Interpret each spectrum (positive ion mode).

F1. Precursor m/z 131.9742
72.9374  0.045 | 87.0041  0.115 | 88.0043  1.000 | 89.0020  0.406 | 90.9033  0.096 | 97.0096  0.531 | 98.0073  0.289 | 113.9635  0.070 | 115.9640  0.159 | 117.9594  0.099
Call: No annotation. It comes off at 8.0 min.

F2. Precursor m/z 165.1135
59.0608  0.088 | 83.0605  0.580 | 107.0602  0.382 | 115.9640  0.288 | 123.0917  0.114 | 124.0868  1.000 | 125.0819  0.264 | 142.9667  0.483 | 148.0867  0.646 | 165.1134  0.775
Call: Ion formula C8H13N4+; adduct and structure open. It comes off at 8.3 min.
Peak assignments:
- 59.0608: C2H7N2+ loss of C6H6N2
- 83.0605: C4H7N2+ loss of C4H6N2
- 107.0602: C6H7N2+ loss of C2H6N2
- 123.0917: C7H11N2+ loss of CH2N2
- 124.0868: C6H10N3+ loss of C2H3N
- 125.0819: C5H9N4+ loss of C3H4
- 148.0867: C8H10N3+ loss of NH3
- 165.1134: C8H13N4+ precursor

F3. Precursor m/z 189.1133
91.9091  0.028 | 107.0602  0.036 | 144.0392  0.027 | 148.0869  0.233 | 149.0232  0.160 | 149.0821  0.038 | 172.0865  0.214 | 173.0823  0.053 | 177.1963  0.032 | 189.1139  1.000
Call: Ion formula C10H13N4+; adduct and structure open. It comes off at 8.4 min.
Peak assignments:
- 107.0602: C6H7N2+ loss of C4H6N2
- 148.0869: C8H10N3+ loss of C2H3N
- 149.0821: C7H9N4+ loss of C3H4
- 172.0865: C10H10N3+ loss of NH3
- 173.0823: C9H9N4+ loss of CH4
- 189.1139: C10H13N4+ precursor

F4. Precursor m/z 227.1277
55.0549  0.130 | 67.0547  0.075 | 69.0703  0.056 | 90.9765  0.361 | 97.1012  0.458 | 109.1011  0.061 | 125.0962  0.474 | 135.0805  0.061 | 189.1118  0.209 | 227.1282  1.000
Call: Ion formula C12H19O4+; adduct and structure open. It comes off at 8.4 min.
Peak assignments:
- 55.0549: C4H7+ loss of C8H12O4
- 67.0547: C5H7+ loss of C7H12O4
- 69.0703: C5H9+ loss of C7H10O4
- 97.1012: C7H13+ loss of C5H6O4
- 109.1011: C8H13+ loss of C4H6O4
- 125.0962: C8H13O+ loss of C4H6O3
- 135.0805: C9H11O+ loss of C3H8O3
- 189.1118: C9H17O4+ loss of C3H2
- 227.1282: C12H19O4+ precursor

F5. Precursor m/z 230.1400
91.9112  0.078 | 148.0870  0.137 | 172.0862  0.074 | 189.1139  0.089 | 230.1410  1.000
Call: Ion formula C12H16N5+; adduct and structure open. It comes off at 8.6 min.
Peak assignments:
- 148.0870: C8H10N3+ loss of C4H6N2
- 172.0862: C10H10N3+ loss of C2H6N2
- 189.1139: C10H13N4+ loss of C2H3N
- 230.1410: C12H16N5+ precursor

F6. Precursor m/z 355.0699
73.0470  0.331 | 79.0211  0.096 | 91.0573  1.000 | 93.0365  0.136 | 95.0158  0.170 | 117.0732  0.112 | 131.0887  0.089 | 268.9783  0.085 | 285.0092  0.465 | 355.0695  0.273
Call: Not annotated. It comes off at 8.8 min.

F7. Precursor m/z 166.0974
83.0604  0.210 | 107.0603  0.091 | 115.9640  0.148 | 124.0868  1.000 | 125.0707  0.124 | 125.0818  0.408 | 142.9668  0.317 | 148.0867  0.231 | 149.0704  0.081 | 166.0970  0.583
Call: Likely formula C8H11N3O ([M+H]+, ion C8H12N3O+). It comes off at 8.9 min.
Peak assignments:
- 83.0604: C4H7N2+ loss of C4H5NO
- 107.0603: C6H7N2+ loss of C2H5NO
- 124.0868: C6H10N3+ loss of C2H2O
- 125.0707: C6H9N2O+ loss of C2H3N
- 148.0867: C8H10N3+ loss of H2O
- 149.0704: C8H9N2O+ loss of NH3
- 166.0970: C8H12N3O+ precursor

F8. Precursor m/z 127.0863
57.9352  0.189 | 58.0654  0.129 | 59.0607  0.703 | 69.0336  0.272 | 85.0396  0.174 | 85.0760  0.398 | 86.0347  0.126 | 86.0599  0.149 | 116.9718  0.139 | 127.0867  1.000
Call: Likely formula C6H10N2O ([M+H]+, ion C6H11N2O+). It comes off at 9.1 min.
Peak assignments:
- 58.0654: C3H8N+ loss of C3H3NO
- 59.0607: C2H7N2+ loss of C4H4O
- 69.0336: C4H5O+ loss of C2H6N2
- 85.0396: C3H5N2O+ loss of C3H6
- 85.0760: C4H9N2+ loss of C2H2O
- 86.0599: C4H8NO+ loss of C2H3N
- 127.0867: C6H11N2O+ precursor
Ranked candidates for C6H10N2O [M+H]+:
- 2,4-dimethyl-4,5-dihydro-1H-pyrimidin-6-one, CC1=NC(C)CC(=O)N1 0.27
- 2-methyl-1,4,5,6-tetrahydro-1,3-diazepin-7-one, CC1=NCCCC(=O)N1 0.06
- not listed 0.67

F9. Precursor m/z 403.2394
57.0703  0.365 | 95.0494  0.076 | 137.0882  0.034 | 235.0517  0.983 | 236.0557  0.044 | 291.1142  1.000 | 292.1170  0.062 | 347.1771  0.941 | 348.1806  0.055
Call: Likely formula C24H35O3P ([M+H]+, ion C24H36O3P+). Likely class: Benzene and substituted derivatives. It comes off at 9.1 min.
Peak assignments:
- 57.0703: C4H9+
- 235.0517: C12H12O3P+ loss of C12H24
- 291.1142: C16H20O3P+ loss of C8H16
- 347.1771: C20H28O3P+ loss of C4H8
Ranked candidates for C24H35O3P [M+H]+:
- CC(C)(C)c1ccc(OP(O)Oc2ccc(C(C)(C)C)cc2C(C)(C)C)cc1 0.12
- CC(C)(C)c1ccc(OP(O)Oc2ccccc2C(C)(C)C)c(C(C)(C)C)c1 0.09
- CCCCOP(Oc1ccc(C(C)(C)C)cc1)Oc1ccc(C(C)(C)C)cc1 (in silico) 0.04
- not listed 0.75

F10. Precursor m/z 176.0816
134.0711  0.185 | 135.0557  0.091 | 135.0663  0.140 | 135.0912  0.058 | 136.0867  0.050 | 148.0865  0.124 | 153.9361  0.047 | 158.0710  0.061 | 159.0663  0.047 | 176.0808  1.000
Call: Ion formula C9H10N3O+; adduct and structure open. It comes off at 9.2 min.
Peak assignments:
- 134.0711: C7H8N3+ loss of C2H2O
- 135.0557: C7H7N2O+ loss of C2H3N
- 148.0865: C8H10N3+ loss of CO
- 158.0710: C9H8N3+ loss of H2O
- 176.0808: C9H10N3O+ precursor

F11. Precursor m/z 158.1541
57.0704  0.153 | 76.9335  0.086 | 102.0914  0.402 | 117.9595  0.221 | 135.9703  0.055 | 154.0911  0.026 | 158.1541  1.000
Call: Likely formula C9H19NO ([M+H]+, ion C9H20NO+). It comes off at 9.3 min.
Peak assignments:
- 57.0704: C4H9+ loss of C5H11NO
- 102.0914: C5H12NO+ loss of C4H8
- 158.1541: C9H20NO+ precursor

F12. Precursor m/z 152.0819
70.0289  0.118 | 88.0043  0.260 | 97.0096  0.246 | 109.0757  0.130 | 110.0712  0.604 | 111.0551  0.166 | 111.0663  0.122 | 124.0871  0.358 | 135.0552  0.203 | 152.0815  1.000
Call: Ion formula C7H10N3O+; adduct and structure open. It comes off at 9.5 min.
Peak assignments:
- 70.0289: C3H4NO+ loss of C4H6N2
- 109.0757: C6H9N2+ loss of HNCO
- 110.0712: C5H8N3+ loss of C2H2O
- 111.0551: C5H7N2O+ loss of C2H3N
- 124.0871: C6H10N3+ loss of CO
- 135.0552: C7H7N2O+ loss of NH3
- 152.0815: C7H10N3O+ precursor
Ranked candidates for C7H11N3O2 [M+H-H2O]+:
- 3-amino-4-(1H-imidazol-5-yl)butanoic acid, NC(CC(=O)O)Cc1cnc[nH]1 0.30
- 1-Methyl-L-histidine, Cn1cnc(CC(N)C(=O)O)c1 0.04
- not listed 0.66

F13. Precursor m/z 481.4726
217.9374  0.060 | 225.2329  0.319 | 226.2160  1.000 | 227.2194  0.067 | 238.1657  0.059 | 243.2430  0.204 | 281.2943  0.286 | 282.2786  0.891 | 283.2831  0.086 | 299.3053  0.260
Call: Likely formula C30H60N2O2 ([M+H]+, ion C30H61N2O2+). It comes off at 9.8 min.
Peak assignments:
- 225.2329: C14H29N2+
- 226.2160: C14H28NO+
- 243.2430: C14H31N2O+
- 281.2943: C18H37N2+
- 282.2786: C18H36NO+ loss of C12H25NO
- 299.3053: C18H39N2O+ loss of C12H22O
Ranked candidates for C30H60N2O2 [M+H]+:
- CCCCCCCCCCCCCCCC(=O)NCCNC(=O)CCCCCCCCCCC (in silico) 0.18
- not listed 0.82

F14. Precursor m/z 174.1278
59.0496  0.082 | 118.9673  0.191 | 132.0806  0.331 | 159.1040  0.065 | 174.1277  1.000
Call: Likely formula C12H15N ([M+H]+, ion C12H16N+). It comes off at 10.1 min.
Peak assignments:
- 132.0806: C9H10N+ loss of C3H6
- 159.1040: C11H13N+•
- 174.1277: C12H16N+ precursor
Ranked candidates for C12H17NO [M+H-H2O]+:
- Pentedrone, CCCC(NC)C(=O)c1ccccc1 0.10
- not listed 0.90

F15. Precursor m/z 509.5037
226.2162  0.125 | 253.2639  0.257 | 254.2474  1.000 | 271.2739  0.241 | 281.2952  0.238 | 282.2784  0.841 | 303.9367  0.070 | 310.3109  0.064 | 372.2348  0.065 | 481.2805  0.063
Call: Likely formula C32H64N2O2 ([M+H]+, ion C32H65N2O2+). Likely class: Fatty Acyls. It comes off at 10.5 min.
Peak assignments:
- 226.2162: C14H28NO+
- 253.2639: C16H33N2+
- 254.2474: C16H32NO+
- 271.2739: C16H35N2O+
- 281.2952: C18H37N2+
- 282.2784: C18H36NO+
- 310.3109: C20H40NO+ loss of C12H25NO
Ranked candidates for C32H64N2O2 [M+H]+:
- N-[2-(tetradecanoylamino)ethyl]hexadecanamide, CCCCCCCCCCCCCCCC(=O)NCCNC(=O)CCCCCCCCCCCCC 0.50
- not listed 0.50

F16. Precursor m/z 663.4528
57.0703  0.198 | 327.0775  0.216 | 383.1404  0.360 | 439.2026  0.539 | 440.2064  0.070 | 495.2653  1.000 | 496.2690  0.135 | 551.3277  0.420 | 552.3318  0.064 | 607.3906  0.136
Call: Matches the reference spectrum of Tris(2,4-di-tert-butylphenyl)phosphate. Formula C42H63O4P, ion [M+H]+, structure CC(C)(C)c1ccc(OP(=O)(Oc2ccc(C(C)(C)C)cc2C(C)(C)C)Oc2ccc(C(C)(C)C)cc2C(C)(C)C)c(C(C)(C)C)c1. Stereochemistry is not determined. It comes off at 10.6 min.
Peak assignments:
- 327.0775: C18H16O4P+
- 383.1404: C22H24O4P+
- 439.2026: C26H32O4P+
- 495.2653: C30H40O4P+ loss of C12H24
- 551.3277: C34H48O4P+ loss of C8H16
- 607.3906: C38H56O4P+ loss of C4H8

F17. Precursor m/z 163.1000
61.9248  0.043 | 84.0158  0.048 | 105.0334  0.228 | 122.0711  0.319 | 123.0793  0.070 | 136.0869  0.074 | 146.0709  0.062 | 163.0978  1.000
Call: Ion formula C8H11N4+; adduct and structure open. It comes off at 11.5 min.
Peak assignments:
- 122.0711: C6H8N3+ loss of C2H3N
- 123.0793: C6H9N3+•
- 136.0869: C7H10N3+ loss of HCN
- 146.0709: C8H8N3+ loss of NH3
- 163.0978: C8H11N4+ precursor

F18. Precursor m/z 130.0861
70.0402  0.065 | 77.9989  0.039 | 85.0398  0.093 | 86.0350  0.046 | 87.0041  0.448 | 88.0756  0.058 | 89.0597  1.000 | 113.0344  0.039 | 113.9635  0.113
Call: Ion formula C6H12NO2+; adduct and structure open. It comes off at 11.7 min.
Peak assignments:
- 88.0756: C4H10NO+ loss of C2H2O
- 89.0597: C4H9O2+ loss of C2H3N

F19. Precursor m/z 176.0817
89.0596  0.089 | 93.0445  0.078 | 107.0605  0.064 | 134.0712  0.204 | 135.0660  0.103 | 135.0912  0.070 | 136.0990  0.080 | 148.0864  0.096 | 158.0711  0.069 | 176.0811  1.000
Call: Ion formula C9H10N3O+; adduct and structure open. It comes off at 11.7 min.
Peak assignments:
- 93.0445: C5H5N2+ loss of C4H5NO
- 107.0605: C6H7N2+ loss of C3H3NO
- 134.0712: C7H8N3+ loss of C2H2O
- 148.0864: C8H10N3+ loss of CO
- 158.0711: C9H8N3+ loss of H2O
- 176.0811: C9H10N3O+ precursor

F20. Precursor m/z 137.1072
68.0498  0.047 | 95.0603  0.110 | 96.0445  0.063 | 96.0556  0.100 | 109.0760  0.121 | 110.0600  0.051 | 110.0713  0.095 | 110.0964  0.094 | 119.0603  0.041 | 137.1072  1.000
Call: Ion formula C8H13N2+; adduct and structure open. It comes off at 11.7 min.
Peak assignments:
- 68.0498: C4H6N+ loss of C4H7N
- 95.0603: C5H7N2+ loss of C3H6
- 109.0760: C6H9N2+ loss of C2H4
- 110.0964: C7H12N+ loss of HCN
- 137.1072: C8H13N2+ precursor

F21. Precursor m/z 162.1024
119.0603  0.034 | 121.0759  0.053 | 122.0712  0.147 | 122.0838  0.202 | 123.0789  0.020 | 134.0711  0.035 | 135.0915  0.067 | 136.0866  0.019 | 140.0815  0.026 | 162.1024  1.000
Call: Ion formula C9H12N3+; adduct and structure open. It comes off at 11.7 min.
Peak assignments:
- 119.0603: C7H7N2+ loss of C2H5N
- 121.0759: C7H9N2+ loss of C2H3N
- 122.0712: C6H8N3+ loss of C3H4
- 122.0838: C7H10N2+•
- 134.0711: C7H8N3+ loss of C2H4
- 135.0915: C8H11N2+ loss of HCN
- 136.0866: C7H10N3+ loss of C2H2
- 162.1024: C9H12N3+ precursor

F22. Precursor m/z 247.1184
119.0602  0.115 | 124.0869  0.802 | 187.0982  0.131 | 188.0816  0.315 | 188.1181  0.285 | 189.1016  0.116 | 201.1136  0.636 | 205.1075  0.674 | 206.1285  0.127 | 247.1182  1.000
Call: Ion formula C12H15N4O2+; adduct and structure open. It comes off at 11.7 min.
Peak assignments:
- 119.0602: C7H7N2+ loss of C5H8N2O2
- 124.0869: C6H10N3+ loss of C6H5NO2
- 187.0982: C10H11N4+ loss of C2H4O2
- 188.0816: C10H10N3O+ loss of C2H5NO
- 188.1181: C11H14N3+ loss of CHNO2
- 189.1016: C11H13N2O+ loss of CH2N2O
- 201.1136: C11H13N4+ loss of CH2O2
- 205.1075: C10H13N4O+ loss of C2H2O
- 247.1182: C12H15N4O2+ precursor

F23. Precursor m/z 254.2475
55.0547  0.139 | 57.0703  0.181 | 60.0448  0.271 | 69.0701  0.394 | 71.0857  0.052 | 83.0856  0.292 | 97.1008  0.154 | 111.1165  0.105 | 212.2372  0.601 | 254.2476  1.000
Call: Ion formula C16H32NO+; adduct and structure open. It comes off at 11.8 min.
Peak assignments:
- 55.0547: C4H7+ loss of C12H25NO
- 57.0703: C4H9+ loss of C12H23NO
- 60.0448: C2H6NO+ loss of C14H26
- 69.0701: C5H9+ loss of C11H23NO
- 71.0857: C5H11+ loss of C11H21NO
- 83.0856: C6H11+ loss of C10H21NO
- 97.1008: C7H13+ loss of C9H19NO
- 111.1165: C8H15+ loss of C8H17NO
- 212.2372: C14H30N+ loss of C2H2O
- 254.2476: C16H32NO+ precursor

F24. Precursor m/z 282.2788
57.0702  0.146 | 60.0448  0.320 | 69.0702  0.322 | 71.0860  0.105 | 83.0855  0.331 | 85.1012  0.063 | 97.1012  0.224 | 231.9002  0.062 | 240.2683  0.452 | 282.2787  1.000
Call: Ion formula C18H36NO+; adduct and structure open. It comes off at 11.8 min.
Peak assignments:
- 57.0702: C4H9+
- 60.0448: C2H6NO+
- 69.0702: C5H9+
- 71.0860: C5H11+
- 83.0855: C6H11+ loss of C12H25NO
- 85.1012: C6H13+ loss of C12H23NO
- 97.1012: C7H13+ loss of C11H23NO
- 240.2683: C16H34N+ loss of C2H2O
- 282.2787: C18H36NO+ precursor

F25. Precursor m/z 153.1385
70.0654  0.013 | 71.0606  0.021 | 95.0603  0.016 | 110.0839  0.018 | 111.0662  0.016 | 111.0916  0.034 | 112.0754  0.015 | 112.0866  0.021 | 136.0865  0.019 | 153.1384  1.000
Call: Ion formula C9H17N2+; adduct and structure open. It comes off at 11.8 min.
Peak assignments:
- 70.0654: C4H8N+ loss of C5H9N
- 71.0606: C3H7N2+ loss of C6H10
- 95.0603: C5H7N2+ loss of C4H10
- 111.0916: C6H11N2+ loss of C3H6
- 153.1384: C9H17N2+ precursor

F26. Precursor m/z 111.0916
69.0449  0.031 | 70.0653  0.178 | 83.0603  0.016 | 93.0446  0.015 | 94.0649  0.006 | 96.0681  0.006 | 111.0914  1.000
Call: Ion formula C6H11N2+; adduct and structure open. It comes off at 11.8 min.
Peak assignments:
- 69.0449: C3H5N2+ loss of C3H6
- 70.0653: C4H8N+ loss of C2H3N
- 83.0603: C4H7N2+ loss of C2H4
- 111.0914: C6H11N2+ precursor

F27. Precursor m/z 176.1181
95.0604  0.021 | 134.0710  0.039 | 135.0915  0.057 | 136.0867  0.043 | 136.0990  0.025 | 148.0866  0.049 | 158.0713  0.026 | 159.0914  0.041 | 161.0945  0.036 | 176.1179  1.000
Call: Ion formula C10H14N3+; adduct and structure open. It comes off at 11.8 min.
Peak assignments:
- 95.0604: C5H7N2+ loss of C5H7N
- 134.0710: C7H8N3+ loss of C3H6
- 135.0915: C8H11N2+ loss of C2H3N
- 136.0867: C7H10N3+ loss of C3H4
- 136.0990: C8H12N2+•
- 148.0866: C8H10N3+ loss of C2H4
- 159.0914: C10H11N2+ loss of NH3
- 161.0945: C9H11N3+•
- 176.1179: C10H14N3+ precursor

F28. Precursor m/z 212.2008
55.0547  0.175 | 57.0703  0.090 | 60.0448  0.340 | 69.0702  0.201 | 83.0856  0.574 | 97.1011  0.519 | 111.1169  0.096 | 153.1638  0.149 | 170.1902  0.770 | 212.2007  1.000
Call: Ion formula C13H26NO+; adduct and structure open. It comes off at 11.8 min.
Peak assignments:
- 55.0547: C4H7+ loss of C9H19NO
- 57.0703: C4H9+ loss of C9H17NO
- 60.0448: C2H6NO+ loss of C11H20
- 69.0702: C5H9+ loss of C8H17NO
- 83.0856: C6H11+ loss of C7H15NO
- 97.1011: C7H13+ loss of C6H13NO
- 111.1169: C8H15+ loss of C5H11NO
- 153.1638: C11H21+ loss of C2H5NO
- 170.1902: C11H24N+ loss of C2H2O
- 212.2007: C13H26NO+ precursor

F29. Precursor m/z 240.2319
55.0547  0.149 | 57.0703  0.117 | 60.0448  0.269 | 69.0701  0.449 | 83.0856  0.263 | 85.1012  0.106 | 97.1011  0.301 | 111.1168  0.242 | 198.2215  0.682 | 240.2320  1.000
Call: Ion formula C15H30NO+; adduct and structure open. It comes off at 11.8 min.
Peak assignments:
- 55.0547: C4H7+ loss of C11H23NO
- 57.0703: C4H9+ loss of C11H21NO
- 60.0448: C2H6NO+ loss of C13H24
- 69.0701: C5H9+ loss of C10H21NO
- 83.0856: C6H11+ loss of C9H19NO
- 85.1012: C6H13+ loss of C9H17NO
- 97.1011: C7H13+ loss of C8H17NO
- 111.1168: C8H15+ loss of C7H15NO
- 198.2215: C13H28N+ loss of C2H2O
- 240.2320: C15H30NO+ precursor

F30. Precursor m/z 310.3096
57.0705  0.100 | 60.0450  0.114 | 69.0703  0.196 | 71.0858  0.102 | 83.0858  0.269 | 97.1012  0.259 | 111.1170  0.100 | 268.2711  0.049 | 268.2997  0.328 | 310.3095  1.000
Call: Ion formula C20H40NO+; adduct and structure open. It comes off at 11.9 min.
Peak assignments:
- 57.0705: C4H9+
- 60.0450: C2H6NO+
- 69.0703: C5H9+
- 71.0858: C5H11+
- 83.0858: C6H11+
- 97.1012: C7H13+
- 111.1170: C8H15+ loss of C12H25NO
- 268.2997: C18H38N+ loss of C2H2O
- 310.3095: C20H40NO+ precursor
Ranked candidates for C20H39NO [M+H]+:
- N-[(Z)-octadec-9-enyl]acetamide, CCCCCCCCC=CCCCCCCCCNC(C)=O 0.30
- not listed 0.70

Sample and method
Source given for the study: C57BL/6N
Mass spectrometer: Q Exactive
Study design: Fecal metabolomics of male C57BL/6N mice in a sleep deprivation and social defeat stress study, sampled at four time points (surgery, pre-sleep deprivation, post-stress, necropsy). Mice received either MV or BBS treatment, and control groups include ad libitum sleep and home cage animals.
Latitude and longitude as deposited: 42.06 N, 87.67 W
Extract: methanol-water (1:1)
Time: surgery
Material: rodent bedding
Method: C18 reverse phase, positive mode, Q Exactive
Study: ONR Primary - Stool
Repository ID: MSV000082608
